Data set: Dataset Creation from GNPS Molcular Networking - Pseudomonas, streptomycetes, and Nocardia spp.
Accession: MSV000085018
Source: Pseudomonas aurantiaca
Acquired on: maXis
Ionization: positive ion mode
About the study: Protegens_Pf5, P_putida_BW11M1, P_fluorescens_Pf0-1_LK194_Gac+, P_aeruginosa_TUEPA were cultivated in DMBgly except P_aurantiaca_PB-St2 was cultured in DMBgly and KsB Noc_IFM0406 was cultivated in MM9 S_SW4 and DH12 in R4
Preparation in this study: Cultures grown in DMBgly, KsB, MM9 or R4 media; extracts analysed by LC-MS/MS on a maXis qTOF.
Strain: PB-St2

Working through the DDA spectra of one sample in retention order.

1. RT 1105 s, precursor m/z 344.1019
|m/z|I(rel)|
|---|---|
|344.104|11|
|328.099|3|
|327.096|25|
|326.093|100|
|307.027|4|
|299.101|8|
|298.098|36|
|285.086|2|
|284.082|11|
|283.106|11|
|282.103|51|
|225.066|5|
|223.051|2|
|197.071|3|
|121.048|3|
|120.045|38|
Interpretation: Ion C20H14N3O3+, likely [M+H]+ of C20H13N3O3; structure open.
Peaks: m/z 344.104 C20H14N3O3+ precursor; m/z 326.093 C20H12N3O2+; m/z 298.098 C19H12N3O+; m/z 284.082 C18H10N3O+; m/z 282.103 C19H12N3+; m/z 225.066 C13H9N2O2+; m/z 120.045 C7H6NO+

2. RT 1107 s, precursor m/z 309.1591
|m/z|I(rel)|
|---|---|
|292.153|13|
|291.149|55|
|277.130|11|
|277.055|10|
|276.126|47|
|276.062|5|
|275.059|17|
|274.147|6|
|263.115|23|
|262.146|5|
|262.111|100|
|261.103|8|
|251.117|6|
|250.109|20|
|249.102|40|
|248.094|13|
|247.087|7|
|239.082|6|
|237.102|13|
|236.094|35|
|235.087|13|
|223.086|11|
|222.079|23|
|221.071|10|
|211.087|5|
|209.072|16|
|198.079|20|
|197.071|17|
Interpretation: Ion C19H21N2O2+, likely [M+H]+ of C19H20N2O2; structure open.
Peaks: m/z 291.149 C19H19N2O+; m/z 276.126 C18H16N2O+•; m/z 262.111 C17H14N2O+•; m/z 261.103 C17H13N2O+; m/z 251.117 C16H15N2O+; m/z 250.109 C16H14N2O+•; m/z 249.102 C16H13N2O+; m/z 248.094 C16H12N2O+•; m/z 247.087 C16H11N2O+; m/z 239.082 C14H11N2O2+; m/z 237.102 C15H13N2O+; m/z 236.094 C15H12N2O+•; m/z 235.087 C15H11N2O+; m/z 223.086 C14H11N2O+; m/z 222.079 C14H10N2O+•; m/z 221.071 C14H9N2O+; m/z 211.087 C13H11N2O+; m/z 209.072 C13H9N2O+; m/z 198.079 C12H10N2O+•; m/z 197.071 C12H9N2O+

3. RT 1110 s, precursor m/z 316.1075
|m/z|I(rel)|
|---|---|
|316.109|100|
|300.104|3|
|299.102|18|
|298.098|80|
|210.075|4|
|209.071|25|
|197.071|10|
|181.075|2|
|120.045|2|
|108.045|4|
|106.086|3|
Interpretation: Ion C19H14N3O2+, likely [M+H]+ of C19H13N3O2; structure open.
Peaks: m/z 316.109 C19H14N3O2+ precursor; m/z 298.098 C19H12N3O+; m/z 209.071 C13H9N2O+; m/z 197.071 C12H9N2O+; m/z 108.045 C6H6NO+

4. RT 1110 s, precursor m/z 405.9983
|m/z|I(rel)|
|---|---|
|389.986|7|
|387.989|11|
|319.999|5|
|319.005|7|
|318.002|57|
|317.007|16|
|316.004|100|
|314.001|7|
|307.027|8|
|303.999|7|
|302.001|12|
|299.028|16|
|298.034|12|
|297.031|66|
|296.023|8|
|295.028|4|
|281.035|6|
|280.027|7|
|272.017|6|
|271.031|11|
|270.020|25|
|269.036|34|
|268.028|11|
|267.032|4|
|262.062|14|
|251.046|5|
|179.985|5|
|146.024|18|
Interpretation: Ion C17H10Cl2N3O5+, likely [M+H]+ of C17H9Cl2N3O5; structure open.
Peaks: m/z 387.989 C17H8Cl2N3O4+; m/z 319.999 C14H8Cl2N3O2+; m/z 316.004 C15H8Cl2N3O+; m/z 307.027 C17H8ClN2O2+; m/z 302.001 C15H8Cl2N2O+•; m/z 297.031 C15H8ClN3O2+•; m/z 296.023 C15H7ClN3O2+; m/z 295.028 C16H8ClN2O2+; m/z 280.027 C15H7ClN3O+; m/z 268.028 C14H7ClN3O+; m/z 267.032 C15H8ClN2O+; m/z 262.062 C15H8N3O2+

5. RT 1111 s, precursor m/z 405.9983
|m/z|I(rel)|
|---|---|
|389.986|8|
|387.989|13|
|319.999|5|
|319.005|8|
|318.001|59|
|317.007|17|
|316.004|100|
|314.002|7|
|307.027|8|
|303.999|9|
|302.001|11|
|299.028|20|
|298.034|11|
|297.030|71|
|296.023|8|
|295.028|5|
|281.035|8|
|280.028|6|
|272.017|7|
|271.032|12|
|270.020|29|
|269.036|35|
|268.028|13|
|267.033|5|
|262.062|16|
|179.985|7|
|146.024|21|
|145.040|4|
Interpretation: Ion C17H10Cl2N3O5+, likely [M+H]+ of C17H9Cl2N3O5; structure open.
Peaks: m/z 387.989 C17H8Cl2N3O4+; m/z 319.999 C14H8Cl2N3O2+; m/z 316.004 C15H8Cl2N3O+; m/z 307.027 C17H8ClN2O2+; m/z 302.001 C15H8Cl2N2O+•; m/z 297.030 C15H8ClN3O2+•; m/z 296.023 C15H7ClN3O2+; m/z 295.028 C16H8ClN2O2+; m/z 280.028 C15H7ClN3O+; m/z 268.028 C14H7ClN3O+; m/z 267.033 C15H8ClN2O+; m/z 262.062 C15H8N3O2+

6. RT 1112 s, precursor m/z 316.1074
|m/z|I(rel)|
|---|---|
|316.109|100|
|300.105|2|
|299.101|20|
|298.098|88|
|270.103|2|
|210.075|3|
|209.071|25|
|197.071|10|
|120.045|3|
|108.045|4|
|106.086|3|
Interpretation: Ion C19H14N3O2+, likely [M+H]+ of C19H13N3O2; structure open.
Peaks: m/z 316.109 C19H14N3O2+ precursor; m/z 298.098 C19H12N3O+; m/z 209.071 C13H9N2O+; m/z 197.071 C12H9N2O+; m/z 108.045 C6H6NO+

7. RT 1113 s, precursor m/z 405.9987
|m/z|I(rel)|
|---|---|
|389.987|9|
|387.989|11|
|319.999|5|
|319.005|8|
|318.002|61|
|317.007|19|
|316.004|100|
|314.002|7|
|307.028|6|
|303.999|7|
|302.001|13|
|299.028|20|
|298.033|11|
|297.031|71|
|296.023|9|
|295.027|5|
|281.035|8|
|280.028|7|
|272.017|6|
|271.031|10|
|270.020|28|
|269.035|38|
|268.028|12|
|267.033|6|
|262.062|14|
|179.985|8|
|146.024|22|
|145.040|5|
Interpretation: Ion C17H10Cl2N3O5+, likely [M+H]+ of C17H9Cl2N3O5; structure open.
Peaks: m/z 387.989 C17H8Cl2N3O4+; m/z 319.999 C14H8Cl2N3O2+; m/z 316.004 C15H8Cl2N3O+; m/z 307.028 C17H8ClN2O2+; m/z 303.999 C14H7ClNO5+; m/z 302.001 C15H8Cl2N2O+•; m/z 297.031 C15H8ClN3O2+•; m/z 296.023 C15H7ClN3O2+; m/z 295.027 C16H8ClN2O2+; m/z 280.028 C15H7ClN3O+; m/z 268.028 C14H7ClN3O+; m/z 267.033 C15H8ClN2O+; m/z 262.062 C15H8N3O2+; m/z 145.040 C8H5N2O+

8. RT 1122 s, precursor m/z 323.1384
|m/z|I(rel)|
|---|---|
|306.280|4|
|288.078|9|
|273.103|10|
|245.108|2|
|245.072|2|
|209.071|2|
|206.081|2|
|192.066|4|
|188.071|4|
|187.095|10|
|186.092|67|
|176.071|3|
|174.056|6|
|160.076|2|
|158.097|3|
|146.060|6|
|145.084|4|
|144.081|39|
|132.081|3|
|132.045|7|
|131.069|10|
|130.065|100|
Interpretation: Ion C19H19N2O3+, likely [M+H]+ of C19H18N2O3; structure open.
Peaks: m/z 273.103 C18H13N2O+; m/z 186.092 C12H12NO+; m/z 174.056 C10H8NO2+; m/z 146.060 C9H8NO+; m/z 144.081 C10H10N+; m/z 132.045 C8H6NO+; m/z 130.065 C9H8N+

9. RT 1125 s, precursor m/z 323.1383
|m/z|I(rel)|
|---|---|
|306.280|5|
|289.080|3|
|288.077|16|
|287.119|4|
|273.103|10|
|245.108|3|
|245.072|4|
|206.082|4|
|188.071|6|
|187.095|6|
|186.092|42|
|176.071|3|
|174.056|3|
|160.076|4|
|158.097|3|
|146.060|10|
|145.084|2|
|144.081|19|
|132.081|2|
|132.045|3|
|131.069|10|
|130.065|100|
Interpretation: Ion C19H19N2O3+, likely [M+H]+ of C19H18N2O3; structure open.
Peaks: m/z 273.103 C18H13N2O+; m/z 188.071 C11H10NO2+; m/z 186.092 C12H12NO+; m/z 160.076 C10H10NO+; m/z 146.060 C9H8NO+; m/z 144.081 C10H10N+; m/z 130.065 C9H8N+

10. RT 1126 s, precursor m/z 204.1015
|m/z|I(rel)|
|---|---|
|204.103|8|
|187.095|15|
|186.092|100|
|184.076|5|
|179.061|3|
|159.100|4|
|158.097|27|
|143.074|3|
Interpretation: Ion C12H14NO2+, likely [M+H]+ of C12H13NO2; structure open.
Peaks: m/z 204.103 C12H14NO2+ precursor; m/z 186.092 C12H12NO+; m/z 158.097 C11H12N+

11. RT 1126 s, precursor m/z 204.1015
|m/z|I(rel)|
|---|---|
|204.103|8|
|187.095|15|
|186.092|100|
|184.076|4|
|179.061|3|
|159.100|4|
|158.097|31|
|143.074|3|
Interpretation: Ion C12H14NO2+, likely [M+H]+ of C12H13NO2; structure open.
Peaks: m/z 204.103 C12H14NO2+ precursor; m/z 186.092 C12H12NO+; m/z 158.097 C11H12N+

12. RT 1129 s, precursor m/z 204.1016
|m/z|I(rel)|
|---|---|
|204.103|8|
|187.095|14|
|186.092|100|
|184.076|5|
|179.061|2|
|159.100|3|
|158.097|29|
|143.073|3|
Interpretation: Ion C12H14NO2+, likely [M+H]+ of C12H13NO2; structure open.
Peaks: m/z 204.103 C12H14NO2+ precursor; m/z 186.092 C12H12NO+; m/z 158.097 C11H12N+

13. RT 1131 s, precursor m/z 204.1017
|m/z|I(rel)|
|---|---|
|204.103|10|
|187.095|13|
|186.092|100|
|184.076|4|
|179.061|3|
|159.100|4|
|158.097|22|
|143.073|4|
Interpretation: Ion C12H14NO2+, likely [M+H]+ of C12H13NO2; structure open.
Peaks: m/z 204.103 C12H14NO2+ precursor; m/z 186.092 C12H12NO+; m/z 158.097 C11H12N+

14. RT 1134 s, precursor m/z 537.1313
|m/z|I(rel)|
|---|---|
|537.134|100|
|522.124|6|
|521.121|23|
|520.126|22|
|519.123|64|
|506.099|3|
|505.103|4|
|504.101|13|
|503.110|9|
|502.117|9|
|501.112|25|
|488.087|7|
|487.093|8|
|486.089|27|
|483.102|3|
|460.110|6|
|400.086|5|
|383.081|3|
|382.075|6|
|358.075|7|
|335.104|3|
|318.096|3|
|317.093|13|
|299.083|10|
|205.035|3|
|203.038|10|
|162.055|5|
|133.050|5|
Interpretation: Best formula C20H21FN8O7S as [M+H]+; not identified further.
Peaks: m/z 537.134 C20H22FN8O7S+ precursor; m/z 519.123 C20H20FN8O6S+; m/z 504.101 C19H17FN8O6S+•; m/z 503.110 C19H19N8O7S+; m/z 501.112 C20H18FN8O5S+; m/z 486.089 C19H15FN8O5S+•; m/z 483.102 C20H16FN8O4S+; m/z 133.050 C5H9O4+

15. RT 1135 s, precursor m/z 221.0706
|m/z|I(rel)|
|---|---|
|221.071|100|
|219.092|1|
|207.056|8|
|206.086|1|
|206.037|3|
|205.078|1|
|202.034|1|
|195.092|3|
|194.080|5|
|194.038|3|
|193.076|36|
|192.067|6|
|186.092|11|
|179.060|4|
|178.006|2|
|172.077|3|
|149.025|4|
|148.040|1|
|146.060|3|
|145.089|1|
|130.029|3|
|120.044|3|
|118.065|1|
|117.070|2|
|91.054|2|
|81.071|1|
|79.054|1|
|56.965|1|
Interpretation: Ion C14H9N2O+, likely [M+H]+ of C14H8N2O; structure open.
Peaks: m/z 221.071 C14H9N2O+ precursor; m/z 207.056 C13H7N2O+; m/z 193.076 C13H9N2+; m/z 179.060 C12H7N2+

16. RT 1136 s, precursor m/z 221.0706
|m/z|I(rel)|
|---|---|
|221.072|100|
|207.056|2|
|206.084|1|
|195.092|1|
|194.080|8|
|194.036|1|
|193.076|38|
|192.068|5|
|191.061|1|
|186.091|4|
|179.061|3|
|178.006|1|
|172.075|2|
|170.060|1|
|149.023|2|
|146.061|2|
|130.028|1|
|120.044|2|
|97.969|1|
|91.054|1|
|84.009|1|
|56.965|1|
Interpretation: Ion C14H9N2O+, likely [M+H]+ of C14H8N2O; structure open.
Peaks: m/z 221.072 C14H9N2O+ precursor; m/z 207.056 C13H7N2O+; m/z 193.076 C13H9N2+; m/z 192.068 C13H8N2+•; m/z 179.061 C12H7N2+

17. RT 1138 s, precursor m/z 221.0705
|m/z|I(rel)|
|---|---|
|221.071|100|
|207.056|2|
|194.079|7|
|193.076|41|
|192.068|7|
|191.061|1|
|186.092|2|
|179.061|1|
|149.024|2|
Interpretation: The ion is C14H9N2O+.
Peaks: m/z 221.071 C14H9N2O+ precursor; m/z 207.056 C13H7N2O+; m/z 193.076 C13H9N2+; m/z 192.068 C13H8N2+•

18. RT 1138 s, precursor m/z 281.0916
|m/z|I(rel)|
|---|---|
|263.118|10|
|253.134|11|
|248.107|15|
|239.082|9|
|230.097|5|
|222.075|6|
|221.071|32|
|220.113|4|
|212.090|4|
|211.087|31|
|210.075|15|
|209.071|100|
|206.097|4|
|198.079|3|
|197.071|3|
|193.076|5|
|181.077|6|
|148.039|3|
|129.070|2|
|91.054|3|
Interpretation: Ion C16H13N2O3+, likely [M+H]+ of C16H12N2O3; structure open.
Peaks: m/z 239.082 C14H11N2O2+; m/z 221.071 C14H9N2O+; m/z 211.087 C13H11N2O+; m/z 209.071 C13H9N2O+; m/z 206.097 C15H12N+; m/z 193.076 C13H9N2+; m/z 181.077 C12H9N2+

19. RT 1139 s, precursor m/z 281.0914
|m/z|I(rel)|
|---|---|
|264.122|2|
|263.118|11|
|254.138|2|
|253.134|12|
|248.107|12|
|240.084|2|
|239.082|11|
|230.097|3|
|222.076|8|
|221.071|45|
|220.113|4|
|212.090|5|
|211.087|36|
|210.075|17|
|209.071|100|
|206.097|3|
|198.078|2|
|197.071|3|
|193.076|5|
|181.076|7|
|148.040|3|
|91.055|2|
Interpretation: Ion C16H13N2O3+, likely [M+H]+ of C16H12N2O3; structure open.
Peaks: m/z 239.082 C14H11N2O2+; m/z 221.071 C14H9N2O+; m/z 211.087 C13H11N2O+; m/z 209.071 C13H9N2O+; m/z 193.076 C13H9N2+; m/z 181.076 C12H9N2+

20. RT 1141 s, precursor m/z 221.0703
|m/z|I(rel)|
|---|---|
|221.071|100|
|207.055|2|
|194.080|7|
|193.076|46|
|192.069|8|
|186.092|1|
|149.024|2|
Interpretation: The ion is C14H9N2O+.
Peaks: m/z 221.071 C14H9N2O+ precursor; m/z 207.055 C13H7N2O+; m/z 193.076 C13H9N2+; m/z 192.069 C13H8N2+•

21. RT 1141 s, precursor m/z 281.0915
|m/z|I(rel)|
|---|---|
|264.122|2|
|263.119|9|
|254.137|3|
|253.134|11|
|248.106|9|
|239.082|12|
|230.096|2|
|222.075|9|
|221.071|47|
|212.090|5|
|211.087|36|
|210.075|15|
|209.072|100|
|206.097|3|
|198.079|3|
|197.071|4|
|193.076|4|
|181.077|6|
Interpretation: Ion C16H13N2O3+, likely [M+H]+ of C16H12N2O3; structure open.
Peaks: m/z 239.082 C14H11N2O2+; m/z 221.071 C14H9N2O+; m/z 211.087 C13H11N2O+; m/z 209.072 C13H9N2O+; m/z 197.071 C12H9N2O+; m/z 193.076 C13H9N2+; m/z 181.077 C12H9N2+

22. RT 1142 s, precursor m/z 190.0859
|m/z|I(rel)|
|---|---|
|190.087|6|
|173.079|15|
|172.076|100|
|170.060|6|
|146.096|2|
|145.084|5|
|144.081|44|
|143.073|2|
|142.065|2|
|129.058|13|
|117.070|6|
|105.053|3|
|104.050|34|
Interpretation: Ion C11H12NO2+, likely [M+H]+ of C11H11NO2; structure open.
Peaks: m/z 190.087 C11H12NO2+ precursor; m/z 172.076 C11H10NO+; m/z 144.081 C10H10N+; m/z 129.058 C9H7N+•; m/z 117.070 C9H9+; m/z 104.050 C7H6N+
